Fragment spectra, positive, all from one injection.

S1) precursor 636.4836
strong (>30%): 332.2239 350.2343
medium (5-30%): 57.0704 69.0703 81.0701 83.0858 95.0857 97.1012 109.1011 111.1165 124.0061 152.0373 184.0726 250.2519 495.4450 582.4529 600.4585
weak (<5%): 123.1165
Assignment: Tentative composition C34H70NO7S+. Retention 1612 s.

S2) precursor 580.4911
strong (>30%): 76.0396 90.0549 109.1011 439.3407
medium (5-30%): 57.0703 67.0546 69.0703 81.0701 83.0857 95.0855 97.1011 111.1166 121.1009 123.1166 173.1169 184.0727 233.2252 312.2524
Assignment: Ion formula C35H66NO5+; adduct and structure open. Retention 1571 s.

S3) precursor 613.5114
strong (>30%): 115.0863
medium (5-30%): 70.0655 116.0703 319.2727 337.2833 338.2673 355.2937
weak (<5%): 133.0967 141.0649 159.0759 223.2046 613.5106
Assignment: C35H69N2O6+; most likely C35H68N2O6 as [M+H]+. No structure assigned. Class: Carboxylic acids and derivatives. Retention 1610 s.
Possible structures for C35H68N2O6 [M+H]+ (probability): CC(C)CCCCCCCCCC(O)CC(=O)OC(CCCCCCCCCC(C)C)CC(=O)NC(CCCN)C(=O)O (in silico) 0.13; none of these 0.87

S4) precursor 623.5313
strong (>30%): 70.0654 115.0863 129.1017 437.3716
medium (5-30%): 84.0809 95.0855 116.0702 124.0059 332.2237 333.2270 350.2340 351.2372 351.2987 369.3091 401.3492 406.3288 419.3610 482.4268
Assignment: C37H71N2O5+; most likely C37H70N2O5 as [M+H]+. No structure assigned. Class: Carboxylic acids and derivatives. Retention 1583 s.
Possible structures for C37H70N2O5 [M+H]+ (probability): CCCCCCC=CCCCCCCCC(=O)OC(CCCCCCCC)CCCCCCC(=O)NC(CCCN)C(=O)O 0.13; none of these 0.87

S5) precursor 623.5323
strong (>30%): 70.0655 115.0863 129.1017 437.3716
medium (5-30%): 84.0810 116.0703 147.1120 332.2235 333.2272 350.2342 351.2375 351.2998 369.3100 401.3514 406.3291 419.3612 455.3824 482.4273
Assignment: C37H71N2O5+; most likely C37H70N2O5 as [M+H]+. No structure assigned. Class: Carboxylic acids and derivatives. Retention 1610 s.
Possible structures for C37H70N2O5 [M+H]+ (probability): CCCCCCC=CCCCCCCCC(=O)OC(CCCCCCCC)CCCCCCC(=O)NC(CCCN)C(=O)O 0.13; none of these 0.87

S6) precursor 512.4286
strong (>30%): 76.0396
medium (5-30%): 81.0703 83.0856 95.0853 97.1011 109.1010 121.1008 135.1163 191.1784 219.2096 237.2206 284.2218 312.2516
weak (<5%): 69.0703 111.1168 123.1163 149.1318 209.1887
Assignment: Ion formula C30H58NO5+; adduct and structure open. Retention 1602 s.

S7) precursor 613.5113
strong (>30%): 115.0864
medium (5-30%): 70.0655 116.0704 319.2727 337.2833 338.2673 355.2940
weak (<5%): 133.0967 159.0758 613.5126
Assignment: C35H69N2O6+; most likely C35H68N2O6 as [M+H]+. No structure assigned. Retention 1568 s.
Possible structures for C35H68N2O6 [M+H]+ (probability): CC(C)CCCCCCCCCC(O)CC(=O)OC(CCCCCCCCCC(C)C)CC(=O)NC(CCCN)C(=O)O (in silico) 0.13; none of these 0.87

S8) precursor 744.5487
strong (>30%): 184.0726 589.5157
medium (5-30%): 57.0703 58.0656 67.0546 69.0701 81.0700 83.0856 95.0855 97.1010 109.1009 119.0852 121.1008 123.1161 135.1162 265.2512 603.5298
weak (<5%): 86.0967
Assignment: Ion formula C41H79NO8P+; adduct and structure open. Class: Glycerophospholipids. Retention 1600 s.

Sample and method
Species: Lentibacter algarum
Instrument: Q Exactive Plus
Preparation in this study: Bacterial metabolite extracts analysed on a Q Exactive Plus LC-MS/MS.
Material: bacterial metabolite extract
Setting: Wadden Sea isolate
Data set: microbeMASST submission MPI Bremen
